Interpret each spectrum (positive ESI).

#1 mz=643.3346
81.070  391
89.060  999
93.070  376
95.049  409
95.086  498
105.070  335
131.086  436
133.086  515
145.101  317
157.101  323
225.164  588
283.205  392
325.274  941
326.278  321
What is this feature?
The ion is C32H51O13+. Elutes at 355 s.
Assigned peaks: 81.070: C6H9+; 89.060: C4H9O2+; 93.070: C7H9+; 95.049: C6H7O+; 95.086: C7H11+; 105.070: C8H9+; 131.086: C10H11+; 145.101: C11H13+; 157.101: C12H13+; 225.164: C17H21+; 283.205: C20H27O+; 325.274: C20H37O3+

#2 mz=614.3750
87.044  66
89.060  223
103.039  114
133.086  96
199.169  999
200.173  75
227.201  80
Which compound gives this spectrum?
Ion C28H56NO13+, likely [M+NH4]+ of C28H52O13; structure open. Class: Carboxylic acids and derivatives. Elutes at 366 s.
Assigned peaks: 87.044: C4H7O2+; 89.060: C4H9O2+; 103.039: C4H7O3+; 199.169: C12H23O2+; 227.201: C14H27O2+

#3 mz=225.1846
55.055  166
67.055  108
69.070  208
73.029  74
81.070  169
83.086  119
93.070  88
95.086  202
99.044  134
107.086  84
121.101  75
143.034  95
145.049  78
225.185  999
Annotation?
The ion is C14H25O2+. Elutes at 293 s.
Assigned peaks: 55.055: C4H7+; 67.055: C5H7+; 69.070: C5H9+; 73.029: C3H5O2+; 81.070: C6H9+; 83.086: C6H11+; 93.070: C7H9+; 95.086: C7H11+; 99.044: C5H7O2+; 107.086: C8H11+; 121.101: C9H13+; 225.185: C14H25O2+ (precursor)

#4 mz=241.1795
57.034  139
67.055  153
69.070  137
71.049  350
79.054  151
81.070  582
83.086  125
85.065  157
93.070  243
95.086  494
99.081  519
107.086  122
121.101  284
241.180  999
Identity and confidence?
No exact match. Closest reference: 12-Hydroxy lauric acid, O=C(O)CCCCCCCCCCCO ([M+H-H2O]+ 199.1693), shifted by +42.0106 (+C2H2O). That gives C14H25O3+. Treat the relationship as a lead only. Elutes at 287 s.
Assigned peaks: 57.034: C3H5O+; 67.055: C5H7+; 69.070: C5H9+; 71.049: C4H7O+; 79.054: C6H7+; 81.070: C6H9+; 83.086: C6H11+; 85.065: C5H9O+; 93.070: C7H9+; 95.086: C7H11+; 99.081: C6H11O+; 107.086: C8H11+; 121.101: C9H13+; 241.180: C14H25O3+ (precursor)

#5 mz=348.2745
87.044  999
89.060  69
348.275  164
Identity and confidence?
Best ion formula, uncertain: C18H38NO5+. Elutes at 288 s.
Assigned peaks: 87.044: C4H7O2+; 348.275: C18H38NO5+ (precursor)

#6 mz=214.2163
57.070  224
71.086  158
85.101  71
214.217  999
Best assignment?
The ion is C13H28NO+. Elutes at 401 s.
Assigned peaks: 57.070: C4H9+; 71.086: C5H11+; 85.101: C6H13+; 214.217: C13H28NO+ (precursor)

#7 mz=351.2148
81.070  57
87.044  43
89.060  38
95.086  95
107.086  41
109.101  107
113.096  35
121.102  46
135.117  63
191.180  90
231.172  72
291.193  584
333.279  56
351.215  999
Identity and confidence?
Ion C18H32NaO5+, likely [M+Na]+ of C18H32O5; structure open. Elutes at 370 s.
Assigned peaks: 81.070: C6H9+; 87.044: C4H7O2+; 95.086: C7H11+; 107.086: C8H11+; 109.101: C8H13+; 113.096: C7H13O+; 121.102: C9H13+; 135.117: C10H15+; 191.180: C14H23+; 231.172: C14H24NaO+; 291.193: C16H28NaO3+ (C2H4O2 lost); 351.215: C18H32NaO5+ (precursor)

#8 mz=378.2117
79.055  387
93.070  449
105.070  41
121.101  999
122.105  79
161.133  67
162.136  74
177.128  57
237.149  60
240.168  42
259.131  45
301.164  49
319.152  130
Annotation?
Ion C17H32NO8+, likely [M+NH4]+ of C17H28O8; structure open. Class: Carboxylic acids and derivatives. Elutes at 296 s.
Candidates for C17H28O8 [M+NH4]+, with the chance of each: 4,6,8-triacetyloxynonan-2-yl acetate, CC(=O)OC(C)CC(CC(CC(C)OC(C)=O)OC(C)=O)OC(C)=O 21%; [5-acetyloxy-3,3-bis(2-acetyloxyethyl)pentyl] acetate, CC(=O)OCCC(CCOC(C)=O)(CCOC(C)=O)CCOC(C)=O 14%; [(2R,3R,4R,5S)-3,4,5-triacetyloxynonan-2-yl] acetate, CCCCC(OC(C)=O)C(OC(C)=O)C(OC(C)=O)C(C)OC(C)=O 6%; not listed 59%
Assigned peaks: 79.055: C6H7+; 93.070: C7H9+; 105.070: C8H9+; 121.101: C9H13+; 161.133: C12H17+; 177.128: C12H17O+; 237.149: C14H21O3+; 301.164: C15H25O6+ (C2H7NO2 lost)

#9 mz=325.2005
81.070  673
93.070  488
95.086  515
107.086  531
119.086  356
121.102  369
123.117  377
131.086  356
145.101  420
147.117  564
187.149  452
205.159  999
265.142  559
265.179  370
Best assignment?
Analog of Sterebin A (CC(=O)C=CC1C(C)(O)C(O)C(O)C2C(C)(C)CCCC21C); mass difference +13.9793, +O -H2. Ion C18H29O5+, neutral C18H28O5. The scaffold is a hypothesis. Elutes at 330 s.
Assigned peaks: 81.070: C6H9+; 93.070: C7H9+; 95.086: C7H11+; 107.086: C8H11+; 119.086: C9H11+; 121.102: C9H13+; 123.117: C9H15+; 131.086: C10H11+; 145.101: C11H13+; 147.117: C11H15+; 187.149: C14H19+

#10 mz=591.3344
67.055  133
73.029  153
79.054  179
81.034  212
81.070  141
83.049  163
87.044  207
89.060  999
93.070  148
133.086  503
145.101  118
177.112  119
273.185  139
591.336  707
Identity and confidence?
Ion C27H52NaO12+, likely [M+Na]+ of C27H52O12; structure open. Class: Carboxylic acids and derivatives. Another ion of the same compound would help confirm this. Elutes at 348 s.
Assigned peaks: 67.055: C5H7+; 73.029: C3H5O2+; 79.054: C6H7+; 81.034: C5H5O+; 81.070: C6H9+; 83.049: C5H7O+; 87.044: C4H7O2+; 89.060: C4H9O2+; 93.070: C7H9+; 145.101: C11H13+; 273.185: C18H25O2+; 591.336: C27H52NaO12+ (precursor)

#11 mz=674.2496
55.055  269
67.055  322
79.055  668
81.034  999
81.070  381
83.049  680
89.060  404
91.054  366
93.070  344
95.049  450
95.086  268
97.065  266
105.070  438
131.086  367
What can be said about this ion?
The ion is best explained as C26H44NO19+. Elutes at 289 s.
Assigned peaks: 55.055: C4H7+; 67.055: C5H7+; 79.055: C6H7+; 81.034: C5H5O+; 81.070: C6H9+; 83.049: C5H7O+; 89.060: C4H9O2+; 91.054: C7H7+; 93.070: C7H9+; 95.049: C6H7O+; 95.086: C7H11+; 97.065: C6H9O+; 105.070: C8H9+; 131.086: C10H11+

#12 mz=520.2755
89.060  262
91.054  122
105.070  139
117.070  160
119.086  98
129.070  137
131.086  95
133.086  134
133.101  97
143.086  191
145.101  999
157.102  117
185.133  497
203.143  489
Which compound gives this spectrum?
Ion C24H42NO11+, likely [M+NH4]+ of C24H38O11; structure open. Elutes at 291 s.
Assigned peaks: 89.060: C4H9O2+; 91.054: C7H7+; 105.070: C8H9+; 117.070: C9H9+; 119.086: C9H11+; 129.070: C10H9+; 131.086: C10H11+; 143.086: C11H11+; 145.101: C11H13+; 157.102: C12H13+; 185.133: C14H17+; 203.143: C14H19O+

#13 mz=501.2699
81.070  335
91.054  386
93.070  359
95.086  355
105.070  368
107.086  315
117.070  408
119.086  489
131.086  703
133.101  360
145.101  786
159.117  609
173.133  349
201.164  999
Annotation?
Best ion formula, uncertain: C25H41O10+. Elutes at 353 s.
Assigned peaks: 81.070: C6H9+; 91.054: C7H7+; 93.070: C7H9+; 95.086: C7H11+; 105.070: C8H9+; 107.086: C8H11+; 117.070: C9H9+; 119.086: C9H11+; 131.086: C10H11+; 145.101: C11H13+; 159.117: C12H15+; 173.133: C13H17+; 201.164: C15H21+

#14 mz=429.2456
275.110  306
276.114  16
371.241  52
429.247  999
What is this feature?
Ion C20H38NaO8+, likely [M+Na]+ of C20H38O8; structure open. Elutes at 363 s.
Candidates for C20H38O8 [M+Na]+, with the chance of each: CCCCCCCCCC(=O)OCCOCCOCCOCCOCC(=O)O 46%; not listed 54%
Assigned peaks: 275.110: C10H20NaO7+; 371.241: C18H36NaO6+ (C2H2O2 lost); 429.247: C20H38NaO8+ (precursor)

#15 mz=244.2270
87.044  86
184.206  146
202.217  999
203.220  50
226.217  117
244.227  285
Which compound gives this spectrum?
Ion C14H30NO2+, likely [M+H]+ of C14H29NO2; structure open. Class: Carboxylic acids and derivatives. Elutes at 338 s.
Candidates for C14H29NO2 [M+H]+, with the chance of each: CCCCCCCCCCN(CCO)C(C)=O (in silico) 21%; not listed 79%
Assigned peaks: 87.044: C4H7O2+; 184.206: C12H26N+ (C2H4O2 lost); 202.217: C12H28NO+ (C2H2O lost); 226.217: C14H28NO+ (H2O lost); 244.227: C14H30NO2+ (precursor)

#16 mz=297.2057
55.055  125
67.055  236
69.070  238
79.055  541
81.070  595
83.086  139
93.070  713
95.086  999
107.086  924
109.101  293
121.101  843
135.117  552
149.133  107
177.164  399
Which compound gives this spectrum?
Best formula C17H28O4 as [M+H]+; not identified further. Elutes at 370 s.
Assigned peaks: 55.055: C4H7+; 67.055: C5H7+; 69.070: C5H9+; 79.055: C6H7+; 81.070: C6H9+; 83.086: C6H11+; 93.070: C7H9+; 95.086: C7H11+; 107.086: C8H11+; 109.101: C8H13+; 121.101: C9H13+; 135.117: C10H15+; 149.133: C11H17+; 177.164: C13H21+

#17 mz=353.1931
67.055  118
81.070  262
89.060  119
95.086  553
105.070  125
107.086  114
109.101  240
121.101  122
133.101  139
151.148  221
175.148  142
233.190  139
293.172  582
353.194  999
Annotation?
Ion C17H30NaO6+, likely [M+Na]+ of C17H30O6; structure open. Elutes at 362 s.
Assigned peaks: 67.055: C5H7+; 81.070: C6H9+; 89.060: C4H9O2+; 95.086: C7H11+; 105.070: C8H9+; 107.086: C8H11+; 109.101: C8H13+; 121.101: C9H13+; 151.148: C11H19+; 175.148: C13H19+; 233.190: C16H25O+; 293.172: C15H26NaO4+ (C2H4O2 lost); 353.194: C17H30NaO6+ (precursor)

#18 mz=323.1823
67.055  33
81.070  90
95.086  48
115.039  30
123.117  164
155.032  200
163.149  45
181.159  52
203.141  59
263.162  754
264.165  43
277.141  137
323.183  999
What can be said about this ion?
Ion C16H28NaO5+, likely [M+Na]+ of C16H28O5; structure open. Elutes at 336 s.
Assigned peaks: 67.055: C5H7+; 81.070: C6H9+; 95.086: C7H11+; 115.039: C5H7O3+; 123.117: C9H15+; 155.032: C5H8NaO4+; 163.149: C12H19+; 181.159: C12H21O+; 203.141: C12H20NaO+; 263.162: C14H24NaO3+ (C2H4O2 lost); 277.141: C14H22NaO4+ (C2H6O lost); 323.183: C16H28NaO5+ (precursor)

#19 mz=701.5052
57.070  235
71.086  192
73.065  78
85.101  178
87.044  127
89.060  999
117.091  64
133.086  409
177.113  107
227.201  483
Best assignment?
The ion is C35H73O13+. Elutes at 399 s.
Assigned peaks: 57.070: C4H9+; 71.086: C5H11+; 73.065: C4H9O+; 85.101: C6H13+; 87.044: C4H7O2+; 89.060: C4H9O2+; 117.091: C6H13O2+; 227.201: C14H27O2+

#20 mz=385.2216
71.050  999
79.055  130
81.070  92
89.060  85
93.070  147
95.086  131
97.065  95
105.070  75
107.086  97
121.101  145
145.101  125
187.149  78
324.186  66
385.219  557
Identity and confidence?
No annotation. Elutes at 290 s.

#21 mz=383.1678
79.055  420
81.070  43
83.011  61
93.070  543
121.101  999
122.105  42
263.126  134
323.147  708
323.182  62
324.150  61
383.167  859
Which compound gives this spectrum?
Ion C17H28NaO8+, likely [M+Na]+ of C17H28O8; structure open. Class: Carboxylic acids and derivatives. Elutes at 293 s.
Candidates for C17H28O8 [M+Na]+, with the chance of each: 4,6,8-triacetyloxynonan-2-yl acetate, CC(=O)OC(C)CC(CC(CC(C)OC(C)=O)OC(C)=O)OC(C)=O 6%; [(2R,3R,4R,5S)-3,4,5-triacetyloxynonan-2-yl] acetate, CCCCC(OC(C)=O)C(OC(C)=O)C(OC(C)=O)C(C)OC(C)=O 4%; not listed 90%
Assigned peaks: 79.055: C6H7+; 81.070: C6H9+; 83.011: C2H4NaO2+; 93.070: C7H9+; 121.101: C9H13+; 263.126: C13H20NaO4+; 323.147: C15H24NaO6+ (C2H4O2 lost); 383.167: C17H28NaO8+ (precursor)

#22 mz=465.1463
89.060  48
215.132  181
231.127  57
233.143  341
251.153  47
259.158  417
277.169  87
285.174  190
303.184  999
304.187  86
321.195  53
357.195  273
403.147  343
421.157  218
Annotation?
No confident match or formula. Elutes at 331 s.

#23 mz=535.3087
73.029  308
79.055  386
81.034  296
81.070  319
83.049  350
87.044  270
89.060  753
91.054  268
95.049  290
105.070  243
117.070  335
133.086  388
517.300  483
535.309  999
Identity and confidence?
The ion is best explained as C30H47O6S+. Elutes at 302 s.
Assigned peaks: 73.029: C3H5O2+; 79.055: C6H7+; 81.034: C5H5O+; 81.070: C6H9+; 83.049: C5H7O+; 87.044: C4H7O2+; 91.054: C7H7+; 95.049: C6H7O+; 105.070: C8H9+; 117.070: C9H9+; 517.300: C30H45O5S+ (H2O lost); 535.309: C30H47O6S+ (precursor)

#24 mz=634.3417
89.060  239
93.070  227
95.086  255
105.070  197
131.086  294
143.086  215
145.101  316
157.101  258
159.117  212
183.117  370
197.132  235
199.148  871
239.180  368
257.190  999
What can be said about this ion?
Ion C30H52NO13+, likely [M+NH4]+ of C30H48O13; structure open. Elutes at 341 s.
Assigned peaks: 89.060: C4H9O2+; 93.070: C7H9+; 95.086: C7H11+; 105.070: C8H9+; 131.086: C10H11+; 143.086: C11H11+; 145.101: C11H13+; 157.101: C12H13+; 159.117: C12H15+; 183.117: C14H15+; 197.132: C15H17+; 199.148: C15H19+; 239.180: C18H23+; 257.190: C18H25O+

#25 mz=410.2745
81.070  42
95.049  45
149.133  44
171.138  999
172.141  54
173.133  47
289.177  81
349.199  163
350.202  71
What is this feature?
Ion C19H40NO8+, likely [M+NH4]+ of C19H36O8; structure open. Class: Carboxylic acids and derivatives. Elutes at 352 s.
Candidates for C19H36O8 [M+NH4]+, with the chance of each: CCCCCCCC(=O)OCCOCCOCCOCCOCC(=O)OC 5%; CCCCCCCC(=O)OCCOCCOCCOCCOCCC(=O)O 4%; CCCCC(CC)C(=O)OCCOCCOCCOCCOCCC(=O)O 3%; not listed 88%
Assigned peaks: 81.070: C6H9+; 95.049: C6H7O+; 149.133: C11H17+; 171.138: C10H19O2+; 173.133: C13H17+

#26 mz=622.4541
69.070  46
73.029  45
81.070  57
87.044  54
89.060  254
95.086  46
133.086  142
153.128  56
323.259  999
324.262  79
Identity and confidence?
Ion C32H64NO10+, likely [M+NH4]+ of C32H60O10; structure open. Class: Fatty Acyls. Elutes at 413 s.
Assigned peaks: 69.070: C5H9+; 73.029: C3H5O2+; 81.070: C6H9+; 87.044: C4H7O2+; 89.060: C4H9O2+; 95.086: C7H11+; 153.128: C10H17O+; 323.259: C20H35O3+

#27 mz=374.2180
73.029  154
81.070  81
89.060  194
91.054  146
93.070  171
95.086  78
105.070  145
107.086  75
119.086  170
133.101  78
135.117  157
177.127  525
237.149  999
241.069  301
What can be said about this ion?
Ion C18H32NO7+, likely [M+NH4]+ of C18H28O7; structure open. Elutes at 294 s.
Assigned peaks: 73.029: C3H5O2+; 81.070: C6H9+; 89.060: C4H9O2+; 91.054: C7H7+; 93.070: C7H9+; 95.086: C7H11+; 105.070: C8H9+; 107.086: C8H11+; 119.086: C9H11+; 135.117: C10H15+; 177.127: C12H17O+; 237.149: C14H21O3+

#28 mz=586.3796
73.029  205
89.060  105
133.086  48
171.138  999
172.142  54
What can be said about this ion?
Ion C27H56NO12+, likely [M+NH4]+ of C27H52O12; structure open. Class: Carboxylic acids and derivatives. Elutes at 348 s.
Candidates for C27H52O12 [M+NH4]+, with the chance of each: CCCCCCCC(=O)OCCOCCOCCOCCOCCOCCOCCOCCOCCC(=O)O 48%; CCCCC(CC)C(=O)OCCOCCOCCOCCOCCOCCOCCOCCOCCC(=O)O 18%; CCCCCCCC(=O)OCCOCCOCCOCCOCCOCCOCCOCCOCC(=O)OC 4%; not listed 30%
Assigned peaks: 73.029: C3H5O2+; 89.060: C4H9O2+; 171.138: C10H19O2+

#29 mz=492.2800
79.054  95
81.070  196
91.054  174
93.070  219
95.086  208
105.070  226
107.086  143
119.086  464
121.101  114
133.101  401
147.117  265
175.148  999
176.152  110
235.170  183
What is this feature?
Ion C23H42NO10+, likely [M+NH4]+ of C23H38O10; structure open. Class: Carboxylic acids and derivatives. Elutes at 342 s.
Assigned peaks: 79.054: C6H7+; 81.070: C6H9+; 91.054: C7H7+; 93.070: C7H9+; 95.086: C7H11+; 105.070: C8H9+; 107.086: C8H11+; 119.086: C9H11+; 121.101: C9H13+; 147.117: C11H15+; 175.148: C13H19+; 235.170: C15H23O2+

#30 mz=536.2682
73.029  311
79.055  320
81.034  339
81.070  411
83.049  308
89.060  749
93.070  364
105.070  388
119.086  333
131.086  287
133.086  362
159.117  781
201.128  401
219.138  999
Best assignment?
Ion C24H42NO12+, likely [M+NH4]+ of C24H38O12; structure open. Elutes at 291 s.
Assigned peaks: 73.029: C3H5O2+; 79.055: C6H7+; 81.034: C5H5O+; 81.070: C6H9+; 83.049: C5H7O+; 89.060: C4H9O2+; 93.070: C7H9+; 105.070: C8H9+; 119.086: C9H11+; 131.086: C10H11+; 159.117: C12H15+; 201.128: C14H17O+; 219.138: C14H19O2+

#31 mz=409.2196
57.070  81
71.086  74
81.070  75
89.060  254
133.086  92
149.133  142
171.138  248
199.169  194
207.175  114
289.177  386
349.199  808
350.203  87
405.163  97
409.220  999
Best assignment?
Ion C20H34NaO7+, likely [M+Na]+ of C20H34O7; structure open. Elutes at 357 s.
Assigned peaks: 57.070: C4H9+; 71.086: C5H11+; 81.070: C6H9+; 89.060: C4H9O2+; 149.133: C11H17+; 171.138: C10H19O2+; 199.169: C12H23O2+; 207.175: C14H23O+; 289.177: C16H26NaO3+; 349.199: C18H30NaO5+ (C2H4O2 lost); 409.220: C20H34NaO7+ (precursor)

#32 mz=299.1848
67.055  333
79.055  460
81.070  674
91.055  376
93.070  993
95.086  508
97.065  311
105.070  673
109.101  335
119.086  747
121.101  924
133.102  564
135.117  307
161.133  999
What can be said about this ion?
Ion C16H27O5+, likely [M+H]+ of C16H26O5; structure open. Elutes at 290 s.
Assigned peaks: 67.055: C5H7+; 79.055: C6H7+; 81.070: C6H9+; 91.055: C7H7+; 93.070: C7H9+; 95.086: C7H11+; 97.065: C6H9O+; 105.070: C8H9+; 109.101: C8H13+; 119.086: C9H11+; 121.101: C9H13+; 135.117: C10H15+; 161.133: C12H17+

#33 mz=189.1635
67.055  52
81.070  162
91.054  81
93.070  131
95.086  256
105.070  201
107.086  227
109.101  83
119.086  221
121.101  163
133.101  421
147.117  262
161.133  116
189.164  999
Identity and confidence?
The ion is C14H21+. Elutes at 334 s.
Assigned peaks: 67.055: C5H7+; 81.070: C6H9+; 91.054: C7H7+ (C7H14 lost); 93.070: C7H9+ (C7H12 lost); 95.086: C7H11+ (C7H10 lost); 105.070: C8H9+ (C6H12 lost); 107.086: C8H11+ (C6H10 lost); 109.101: C8H13+ (C6H8 lost); 119.086: C9H11+ (C5H10 lost); 121.101: C9H13+ (C5H8 lost); 147.117: C11H15+ (C3H6 lost); 161.133: C12H17+ (C2H4 lost); 189.164: C14H21+ (precursor)

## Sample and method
Instrument: Q Exactive
This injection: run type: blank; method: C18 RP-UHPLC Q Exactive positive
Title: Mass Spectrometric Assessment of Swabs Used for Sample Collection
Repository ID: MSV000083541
